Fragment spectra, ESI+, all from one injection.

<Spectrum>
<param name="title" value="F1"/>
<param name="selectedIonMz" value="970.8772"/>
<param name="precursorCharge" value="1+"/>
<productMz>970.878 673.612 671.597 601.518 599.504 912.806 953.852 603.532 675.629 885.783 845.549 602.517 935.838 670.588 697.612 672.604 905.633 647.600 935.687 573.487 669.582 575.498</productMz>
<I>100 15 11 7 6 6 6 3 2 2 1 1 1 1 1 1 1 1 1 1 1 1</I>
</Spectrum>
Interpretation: Composition C62H116NO6+; not identified further. Likely class: Glycerolipids. RT 658 s.
Assigned peaks: 599.504 C39H67O4+; 601.518 C39H69O4+; 602.517 C38H68NO4+; 671.597 C44H79O4+; 673.612 C44H81O4+; 675.629 C44H83O4+; 697.612 C46H81O4+; 885.783 C56H103NO6+•; 912.806 C58H106NO6+ (loss of C4H10); 953.852 C62H113O6+ (loss of NH3); 970.878 C62H116NO6+ precursor

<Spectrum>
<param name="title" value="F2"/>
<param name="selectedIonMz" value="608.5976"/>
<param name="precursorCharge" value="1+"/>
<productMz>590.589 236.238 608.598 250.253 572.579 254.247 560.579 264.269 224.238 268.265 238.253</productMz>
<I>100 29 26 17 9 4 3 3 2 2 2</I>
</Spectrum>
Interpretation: Composition C39H78NO3+; not identified further. Likely class: Sphingolipids. RT 491 s.
Assigned peaks: 236.238 C16H30N+; 250.253 C17H32N+; 254.247 C16H32NO+; 572.579 C39H74NO+ (loss of 2 H2O); 590.589 C39H76NO2+ (loss of H2O); 608.598 C39H78NO3+ precursor

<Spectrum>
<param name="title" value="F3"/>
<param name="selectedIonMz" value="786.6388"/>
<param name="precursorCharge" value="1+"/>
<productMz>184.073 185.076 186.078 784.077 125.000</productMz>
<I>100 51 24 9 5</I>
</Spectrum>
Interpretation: The ion is best explained as C45H89NO7P+. RT 389 s.
Assigned peaks: 125.000 C2H6O4P+; 184.073 C5H15NO4P+

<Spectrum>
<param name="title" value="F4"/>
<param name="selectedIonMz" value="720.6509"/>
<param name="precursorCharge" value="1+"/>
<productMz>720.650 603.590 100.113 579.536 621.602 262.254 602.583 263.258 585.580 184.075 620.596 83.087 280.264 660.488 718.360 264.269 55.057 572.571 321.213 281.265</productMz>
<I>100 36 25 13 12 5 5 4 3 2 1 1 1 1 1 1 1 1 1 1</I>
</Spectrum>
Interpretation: Tentative composition C45H86NO5+. RT 481 s.
Assigned peaks: 100.113 C6H14N+; 262.254 C18H32N+; 579.536 C37H71O4+; 602.583 C44H74+•; 603.590 C44H75+; 621.602 C44H77O+ (loss of CH9NO4); 720.650 C45H86NO5+ precursor

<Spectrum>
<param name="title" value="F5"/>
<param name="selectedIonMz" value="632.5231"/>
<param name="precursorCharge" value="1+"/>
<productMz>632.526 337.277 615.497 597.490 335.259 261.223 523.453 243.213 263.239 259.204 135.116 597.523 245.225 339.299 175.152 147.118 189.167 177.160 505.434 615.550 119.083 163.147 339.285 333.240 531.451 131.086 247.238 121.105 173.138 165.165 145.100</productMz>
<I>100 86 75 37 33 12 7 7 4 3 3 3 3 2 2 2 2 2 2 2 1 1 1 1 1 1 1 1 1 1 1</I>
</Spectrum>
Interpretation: Composition C39H70NO5+; not identified further. Likely class: Glycerolipids. RT 413 s.
Assigned peaks: 261.223 C18H29O+; 263.239 C18H31O+; 335.259 C21H35O3+; 337.277 C24H35N+•; 523.453 C36H59O2+; 597.490 C39H65O4+ (loss of H2O + NH3); 632.526 C39H70NO5+ precursor

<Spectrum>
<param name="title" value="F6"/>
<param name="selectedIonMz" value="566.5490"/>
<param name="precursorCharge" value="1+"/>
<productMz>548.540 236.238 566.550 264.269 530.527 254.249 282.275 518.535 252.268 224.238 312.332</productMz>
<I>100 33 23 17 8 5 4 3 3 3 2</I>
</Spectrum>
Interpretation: Composition C36H72NO3+; not identified further. Likely class: Sphingolipids. RT 444 s.
Assigned peaks: 236.238 C16H30N+; 254.249 C16H32NO+; 264.269 C18H34N+; 548.540 C36H70NO2+ (loss of H2O); 566.550 C36H72NO3+ precursor

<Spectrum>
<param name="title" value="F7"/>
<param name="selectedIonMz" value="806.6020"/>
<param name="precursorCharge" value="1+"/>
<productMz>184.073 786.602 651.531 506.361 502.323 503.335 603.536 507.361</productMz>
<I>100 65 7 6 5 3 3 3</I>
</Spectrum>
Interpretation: Precursor ion composition C47H85NO7P+; no structure assigned. RT 410 s.
Assigned peaks: 184.073 C5H15NO4P+; 506.361 C26H53NO6P+; 651.531 C36H76O7P+

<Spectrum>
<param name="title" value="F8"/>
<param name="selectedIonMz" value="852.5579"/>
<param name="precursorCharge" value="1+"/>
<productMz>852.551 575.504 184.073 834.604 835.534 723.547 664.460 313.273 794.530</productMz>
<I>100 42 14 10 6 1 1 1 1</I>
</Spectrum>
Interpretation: Precursor ion composition C43H83NO13P+; no structure assigned. RT 315 s.
Assigned peaks: 184.073 C5H15NO4P+; 575.504 C37H67O4+; 835.534 C43H80O13P+ (loss of NH3)

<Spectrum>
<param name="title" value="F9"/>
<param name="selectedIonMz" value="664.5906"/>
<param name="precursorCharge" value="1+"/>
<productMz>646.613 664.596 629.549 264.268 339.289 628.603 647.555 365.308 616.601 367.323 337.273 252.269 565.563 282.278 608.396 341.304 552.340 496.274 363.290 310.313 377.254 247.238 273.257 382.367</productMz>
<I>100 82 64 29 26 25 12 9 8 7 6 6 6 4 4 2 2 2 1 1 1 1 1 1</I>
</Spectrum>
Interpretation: Formula only (level 4): ion C41H78NO5+; adduct uncertain. RT 488 s.
Assigned peaks: 252.269 C17H34N+; 264.268 C18H34N+; 337.273 C21H37O3+; 339.289 C21H39O3+; 365.308 C23H41O3+; 367.323 C23H43O3+; 629.549 C41H73O4+ (loss of H2O + NH3); 664.596 C41H78NO5+ precursor

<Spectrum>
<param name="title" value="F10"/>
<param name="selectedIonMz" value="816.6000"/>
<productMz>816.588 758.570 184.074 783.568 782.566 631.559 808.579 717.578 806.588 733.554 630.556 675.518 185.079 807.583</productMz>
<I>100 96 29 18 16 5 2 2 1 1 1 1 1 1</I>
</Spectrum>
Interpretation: Not annotated. RT 369 s.

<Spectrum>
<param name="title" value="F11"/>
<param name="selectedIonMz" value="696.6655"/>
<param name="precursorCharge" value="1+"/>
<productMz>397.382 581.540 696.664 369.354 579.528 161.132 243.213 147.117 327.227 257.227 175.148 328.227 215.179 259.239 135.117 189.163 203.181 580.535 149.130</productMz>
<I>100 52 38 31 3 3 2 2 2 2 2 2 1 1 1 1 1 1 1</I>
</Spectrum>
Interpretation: [M+NH4]+ of C47H82O2: SE 29:1/18:1, CCCCCCCCC=CCCCCCCCC(=O)OC1CCC2(C)C(=CCC3C2CCC2(C)C(C(C)CCC(CC)C(C)C)CCC32)C1, or an isomer much like it. Likely class: Steroids and steroid derivatives. RT 666 s.
Chance of each structure for C47H82O2 [M+NH4]+: 29% SE 29:1/18:1, CCCCCCCCC=CCCCCCCCC(=O)OC1CCC2(C)C(=CCC3C2CCC2(C)C(C(C)CCC(CC)C(C)C)CCC32)C1; 71% none of these
Assigned peaks: 369.354 C27H45+; 397.382 C29H49+; 696.664 C47H86NO2+ precursor

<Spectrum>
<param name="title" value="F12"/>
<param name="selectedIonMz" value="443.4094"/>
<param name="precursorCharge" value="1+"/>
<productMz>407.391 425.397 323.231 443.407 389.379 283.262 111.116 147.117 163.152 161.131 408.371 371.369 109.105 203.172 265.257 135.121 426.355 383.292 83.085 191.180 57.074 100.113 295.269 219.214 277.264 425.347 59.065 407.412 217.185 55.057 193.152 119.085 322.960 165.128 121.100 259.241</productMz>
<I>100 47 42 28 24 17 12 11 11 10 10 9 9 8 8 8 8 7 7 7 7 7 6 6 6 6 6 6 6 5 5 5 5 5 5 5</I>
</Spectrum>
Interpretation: Composition C27H55O4+; not identified further. RT 176 s.
Assigned peaks: 83.085 C6H11+; 119.085 C9H11+; 147.117 C11H15+; 165.128 C11H17O+; 191.180 C14H23+; 371.369 C27H47+ (loss of H8O4); 389.379 C27H49O+ (loss of 3 H2O); 407.391 C27H51O2+ (loss of 2 H2O); 443.407 C27H55O4+ precursor

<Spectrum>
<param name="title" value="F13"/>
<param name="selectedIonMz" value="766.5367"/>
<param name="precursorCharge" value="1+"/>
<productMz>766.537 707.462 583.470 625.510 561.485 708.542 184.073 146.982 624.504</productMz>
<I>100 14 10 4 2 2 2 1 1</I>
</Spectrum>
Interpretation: Composition C41H78NNaO8P+; not identified further. Likely class: Glycerophospholipids. RT 358 s.
Assigned peaks: 146.982 C2H5NaO4P+; 184.073 C9H12O4+•; 561.485 C34H66NaO4+; 707.462 C38H69NaO8P+ (loss of C3H9N); 766.537 C41H78NNaO8P+ precursor

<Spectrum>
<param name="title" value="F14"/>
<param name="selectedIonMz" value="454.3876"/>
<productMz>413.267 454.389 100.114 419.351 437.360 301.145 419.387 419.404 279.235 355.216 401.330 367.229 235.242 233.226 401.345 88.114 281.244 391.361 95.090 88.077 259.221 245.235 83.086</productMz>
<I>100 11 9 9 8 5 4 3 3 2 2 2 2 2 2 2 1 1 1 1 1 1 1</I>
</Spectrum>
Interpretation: Unknown. RT 212 s.

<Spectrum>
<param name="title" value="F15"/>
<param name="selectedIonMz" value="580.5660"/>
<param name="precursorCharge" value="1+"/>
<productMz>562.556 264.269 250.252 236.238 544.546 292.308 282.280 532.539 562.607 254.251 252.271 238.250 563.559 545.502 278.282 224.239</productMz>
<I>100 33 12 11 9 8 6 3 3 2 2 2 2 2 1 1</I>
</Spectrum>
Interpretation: Lipid: Cer 37:1;O2 (C37H73NO3, [M+H]+). RT 460 s.
Assigned peaks: 236.238 C16H30N+; 264.269 C18H34N+; 282.280 C18H36NO+; 544.546 C37H70NO+ (loss of 2 H2O); 562.556 C37H72NO2+ (loss of H2O)

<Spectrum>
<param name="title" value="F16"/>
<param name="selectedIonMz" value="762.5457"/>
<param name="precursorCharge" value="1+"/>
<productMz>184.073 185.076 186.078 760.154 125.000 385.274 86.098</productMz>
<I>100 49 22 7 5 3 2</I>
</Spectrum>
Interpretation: ether phosphatidylcholine; PC O-36:7; C44H76NO7P; [M+H]+. RT 404 s.
Assigned peaks: 125.000 C2H6O4P+; 184.073 C5H15NO4P+

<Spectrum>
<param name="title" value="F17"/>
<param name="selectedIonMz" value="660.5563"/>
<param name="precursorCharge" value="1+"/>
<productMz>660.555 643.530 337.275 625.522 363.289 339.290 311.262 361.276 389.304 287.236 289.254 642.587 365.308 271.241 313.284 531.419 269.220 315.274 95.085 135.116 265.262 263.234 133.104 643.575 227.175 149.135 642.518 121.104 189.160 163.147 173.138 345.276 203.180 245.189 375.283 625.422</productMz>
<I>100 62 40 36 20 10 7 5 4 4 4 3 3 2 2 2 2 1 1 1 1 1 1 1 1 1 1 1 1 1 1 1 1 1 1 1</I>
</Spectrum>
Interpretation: Head-group and chain ions give diacylglycerol: DG 18:2_20:3, C41H70O5, [M+NH4]+. Chain lengths come from the fragments; sn-positions and double-bond positions are open. RT 445 s.
Assigned peaks: 287.236 C20H31O+; 289.254 C20H33O+; 311.262 C22H33N+•; 337.275 C21H37O3+; 339.290 C21H39O3+; 361.276 C23H37O3+; 363.289 C23H39O3+; 365.308 C23H41O3+; 625.522 C41H69O4+ (loss of H2O + NH3); 643.530 C41H71O5+ (loss of NH3); 660.555 C41H74NO5+ precursor

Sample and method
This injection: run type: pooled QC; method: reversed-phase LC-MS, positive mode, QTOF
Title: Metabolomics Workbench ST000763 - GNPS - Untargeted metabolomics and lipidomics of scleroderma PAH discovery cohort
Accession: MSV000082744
